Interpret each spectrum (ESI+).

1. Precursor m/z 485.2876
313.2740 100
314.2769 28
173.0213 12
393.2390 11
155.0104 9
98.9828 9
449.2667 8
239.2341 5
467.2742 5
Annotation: LPG 16:0, C22H45O9P, [M+H]+ (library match). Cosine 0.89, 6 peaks. RT = 7.0 min.
Peak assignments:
- 155.0104 C3H8O5P+
- 173.0213 C3H10O6P+
- 313.2740 C19H37O3+
- 449.2667 C22H42O7P+ (2 H2O lost)

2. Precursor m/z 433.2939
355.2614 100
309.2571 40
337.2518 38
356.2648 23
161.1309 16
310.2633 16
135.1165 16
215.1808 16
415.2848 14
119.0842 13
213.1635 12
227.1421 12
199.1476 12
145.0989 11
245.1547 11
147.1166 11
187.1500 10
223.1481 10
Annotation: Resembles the [M+H]+ spectrum of 12-Ketolithocholic acid (CC(CCC(=O)O)C1CCC2C3CCC4CC(O)CCC4(C)C3CC(=O)C12C, m/z 391.2843); the precursor differs by +C2H2O. 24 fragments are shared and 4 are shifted. That gives C26H40O5 ([M+H]+). The scaffold is a hypothesis. RT = 7.1 min.
Peak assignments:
- 135.1165 C10H15+
- 147.1166 C11H15+
- 199.1476 C15H19+
- 213.1635 C16H21+
- 227.1421 C16H19O+
- 309.2571 C23H33+
- 337.2518 C24H33O+ (C2H8O4 lost)
- 355.2614 C24H35O2+ (C2H6O3 lost)
- 415.2848 C26H39O4+ (H2O lost)

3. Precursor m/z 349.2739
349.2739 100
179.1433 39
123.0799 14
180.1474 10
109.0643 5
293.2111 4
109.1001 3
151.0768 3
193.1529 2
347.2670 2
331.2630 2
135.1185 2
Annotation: C22H37O3+; most likely C22H36O3 as [M+H]+. No structure assigned. (p = 0.95). RT = 8.2 min.
Possible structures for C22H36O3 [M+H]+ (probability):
- 0.50 12,15-Epoxy-13,14-dimethyleicosa-10,12,14-trienoic acid, CCCCCc1oc(C=CCCCCCCCCC(=O)O)c(C)c1C
- 0.04 10-(4-octylfuran-3-yl)dec-8-enoic acid, CCCCCCCCc1cocc1CC=CCCCCCCC(=O)O
- 0.46 something else
Peak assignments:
- 109.0643 C7H9O+
- 109.1001 C8H13+
- 123.0799 C8H11O+
- 179.1433 C12H19O+
- 293.2111 C18H29O3+ (C4H8 lost)
- 331.2630 C22H35O2+ (H2O lost)

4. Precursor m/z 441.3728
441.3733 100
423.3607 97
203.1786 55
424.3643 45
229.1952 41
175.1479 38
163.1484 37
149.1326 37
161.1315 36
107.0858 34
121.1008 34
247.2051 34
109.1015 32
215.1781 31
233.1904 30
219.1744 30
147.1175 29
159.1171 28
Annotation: Ion formula C30H49O2+; adduct and structure open. (p = 1.00). RT = 8.2 min.
Peak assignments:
- 107.0858 C8H11+
- 109.1015 C8H13+
- 121.1008 C9H13+
- 147.1175 C11H15+
- 149.1326 C11H17+
- 159.1171 C12H15+
- 161.1315 C12H17+
- 163.1484 C12H19+
- 175.1479 C13H19+
- 203.1786 C15H23+
- 219.1744 C15H23O+
- 229.1952 C17H25+
- 233.1904 C16H25O+
- 247.2051 C17H27O+
- 423.3607 C30H47O+ (H2O lost)
- 441.3733 C30H49O2+ precursor

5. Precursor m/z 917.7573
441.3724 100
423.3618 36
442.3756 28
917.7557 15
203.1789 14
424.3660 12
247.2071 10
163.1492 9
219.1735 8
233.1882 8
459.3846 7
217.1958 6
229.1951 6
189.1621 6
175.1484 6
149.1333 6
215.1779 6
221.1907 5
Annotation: Ion formula C60H101O6+; adduct and structure open. (p = 0.97). RT = 8.2 min.
Peak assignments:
- 149.1333 C11H17+
- 175.1484 C13H19+
- 203.1789 C15H23+
- 217.1958 C16H25+
- 219.1735 C15H23O+
- 221.1907 C15H25O+
- 229.1951 C17H25+
- 423.3618 C30H47O+
- 441.3724 C30H49O2+
- 459.3846 C30H51O3+
- 917.7557 C60H101O6+ precursor

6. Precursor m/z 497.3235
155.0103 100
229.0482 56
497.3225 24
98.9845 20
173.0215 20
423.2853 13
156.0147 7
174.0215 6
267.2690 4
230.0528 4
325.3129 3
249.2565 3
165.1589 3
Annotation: [M+H]+ of LPG O-18:1, C24H49O8P. (p = 0.91). RT = 8.5 min.
Peak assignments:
- 98.9845 H4O4P+
- 155.0103 C3H8O5P+
- 173.0215 C3H10O6P+
- 267.2690 C18H35O+
- 423.2853 C21H44O6P+ (C3H6O2 lost)
- 497.3225 C24H50O8P+ precursor

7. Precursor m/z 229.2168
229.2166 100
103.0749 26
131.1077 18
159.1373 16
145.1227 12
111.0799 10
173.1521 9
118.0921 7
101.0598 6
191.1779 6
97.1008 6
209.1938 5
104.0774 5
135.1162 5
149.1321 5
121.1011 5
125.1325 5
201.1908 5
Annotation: C14H29O2+; most likely C14H28O2 as [M+H]+. No structure assigned. Likely class: Fatty Acyls. (p = 0.97). RT = 8.9 min.
Peak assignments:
- 97.1008 C7H13+
- 101.0598 C5H9O2+
- 103.0749 C5H11O2+
- 111.0799 C7H11O+
- 121.1011 C9H13+
- 125.1325 C9H17+
- 145.1227 C8H17O2+ (C6H12 lost)
- 149.1321 C11H17+ (C3H12O2 lost)
- 159.1373 C9H19O2+ (C5H10 lost)
- 229.2166 C14H29O2+ precursor

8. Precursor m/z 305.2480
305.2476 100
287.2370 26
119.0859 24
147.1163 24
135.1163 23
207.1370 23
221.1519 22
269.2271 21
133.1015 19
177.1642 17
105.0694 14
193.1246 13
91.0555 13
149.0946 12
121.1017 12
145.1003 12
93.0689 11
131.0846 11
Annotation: Ion formula C20H33O2+; adduct and structure open. (p = 1.00). RT = 9.4 min.
Peak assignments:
- 93.0689 C7H9+
- 105.0694 C8H9+
- 119.0859 C9H11+
- 121.1017 C9H13+
- 131.0846 C10H11+
- 133.1015 C10H13+
- 135.1163 C10H15+
- 145.1003 C11H13+
- 147.1163 C11H15+
- 177.1642 C13H21+
- 207.1370 C13H19O2+ (C7H14 lost)
- 269.2271 C20H29+ (2 H2O lost)
- 287.2370 C20H31O+ (H2O lost)
- 305.2476 C20H33O2+ precursor

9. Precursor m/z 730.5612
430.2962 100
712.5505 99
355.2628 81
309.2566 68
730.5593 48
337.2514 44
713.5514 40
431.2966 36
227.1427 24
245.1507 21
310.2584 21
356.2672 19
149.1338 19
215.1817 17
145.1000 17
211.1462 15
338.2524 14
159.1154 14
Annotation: C44H76NO7+; most likely C44H75NO7 as [M+H]+. No structure assigned. (p = 0.91). RT = 10.9 min.
Possible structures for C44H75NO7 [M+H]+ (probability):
- 0.22 CCCCCCC(O)CCCCCCCCCCC(=O)OC1CCC2(C)C(CCC3C2CC(=O)C2(C)C(C(C)CCC(=O)NCC(=O)O)CCC32)C1 (in silico)
- 0.78 something else
Peak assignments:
- 227.1427 C16H19O+
- 309.2566 C23H33+
- 337.2514 C24H33O+
- 355.2628 C24H35O2+
- 430.2962 C26H40NO4+
- 712.5505 C44H74NO6+ (H2O lost)
- 730.5593 C44H76NO7+ precursor

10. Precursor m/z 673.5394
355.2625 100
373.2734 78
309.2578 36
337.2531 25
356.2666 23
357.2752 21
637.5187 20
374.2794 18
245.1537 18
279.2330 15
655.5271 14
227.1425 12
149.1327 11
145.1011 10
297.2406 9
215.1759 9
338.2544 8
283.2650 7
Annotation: C42H73O6+; most likely C42H72O6 as [M+H]+. No structure assigned. Likely class: Steroids and steroid derivatives. (p = 0.96). RT = 11.7 min.
Peak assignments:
- 145.1011 C11H13+
- 149.1327 C11H17+
- 227.1425 C16H19O+
- 245.1537 C16H21O2+
- 309.2578 C23H33+
- 337.2531 C24H33O+
- 355.2625 C24H35O2+
- 373.2734 C24H37O3+
- 637.5187 C42H69O4+ (2 H2O lost)
- 655.5271 C42H71O5+ (H2O lost)

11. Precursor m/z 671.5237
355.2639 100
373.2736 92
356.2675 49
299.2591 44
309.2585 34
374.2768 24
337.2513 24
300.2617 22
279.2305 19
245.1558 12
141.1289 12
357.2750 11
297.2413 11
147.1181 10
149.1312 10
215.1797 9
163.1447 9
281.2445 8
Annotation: C42H71O6+; most likely C42H70O6 as [M+H]+. No structure assigned. Likely class: Steroids and steroid derivatives. (p = 0.93). RT = 11.8 min.
Peak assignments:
- 215.1797 C16H23+
- 279.2305 C18H31O2+
- 297.2413 C18H33O3+
- 299.2591 C18H35O3+
- 309.2585 C23H33+
- 337.2513 C24H33O+
- 355.2639 C24H35O2+
- 373.2736 C24H37O3+

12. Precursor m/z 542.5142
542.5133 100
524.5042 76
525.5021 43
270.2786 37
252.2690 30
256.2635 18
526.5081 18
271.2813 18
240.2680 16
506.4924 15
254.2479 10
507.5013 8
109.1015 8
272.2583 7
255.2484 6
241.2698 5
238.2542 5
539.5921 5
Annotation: C33H68NO4+; most likely C33H67NO4 as [M+H]+. No structure assigned. Likely class: Sphingolipids. (p = 0.96). RT = 12.3 min.
Peak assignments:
- 109.1015 C8H13+
- 240.2680 C16H34N+
- 252.2690 C17H34N+
- 254.2479 C16H32NO+
- 256.2635 C16H34NO+
- 270.2786 C17H36NO+
- 272.2583 C16H34NO2+
- 506.4924 C33H64NO2+ (2 H2O lost)
- 524.5042 C33H66NO3+ (H2O lost)
- 542.5133 C33H68NO4+ precursor

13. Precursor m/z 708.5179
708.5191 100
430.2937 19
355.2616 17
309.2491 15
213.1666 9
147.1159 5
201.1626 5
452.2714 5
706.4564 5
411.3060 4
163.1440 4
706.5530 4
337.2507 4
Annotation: C42H71NNaO6+; most likely C42H71NO6 as [M+Na]+. No structure assigned. This ion alone may not settle the call. (p = 0.91). RT = 12.6 min.
Peak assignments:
- 147.1159 C11H15+
- 337.2507 C22H34NaO+
- 411.3060 C22H44NaO5+
- 708.5191 C42H71NNaO6+ precursor

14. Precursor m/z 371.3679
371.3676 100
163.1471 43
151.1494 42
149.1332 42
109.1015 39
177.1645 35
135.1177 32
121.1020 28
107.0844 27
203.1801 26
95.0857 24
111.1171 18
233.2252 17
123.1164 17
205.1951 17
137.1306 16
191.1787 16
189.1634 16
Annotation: Ion formula C27H47+; adduct and structure open. Likely class: Steroids and steroid derivatives. (p = 0.99). RT = 13.5 min.
Peak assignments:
- 95.0857 C7H11+
- 109.1015 C8H13+
- 111.1171 C8H15+
- 121.1020 C9H13+
- 123.1164 C9H15+
- 135.1177 C10H15+
- 149.1332 C11H17+
- 163.1471 C12H19+
- 177.1645 C13H21+
- 189.1634 C14H21+
- 191.1787 C14H23+
- 203.1801 C15H23+
- 205.1951 C15H25+
- 233.2252 C17H29+
- 371.3676 C27H47+ precursor

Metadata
Source: Homo sapiens
MS platform: maXis
Study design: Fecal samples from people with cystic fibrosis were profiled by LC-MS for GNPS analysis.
Material: feces
Clinical group: cystic fibrosis
Dataset: CF Fecal study
MassIVE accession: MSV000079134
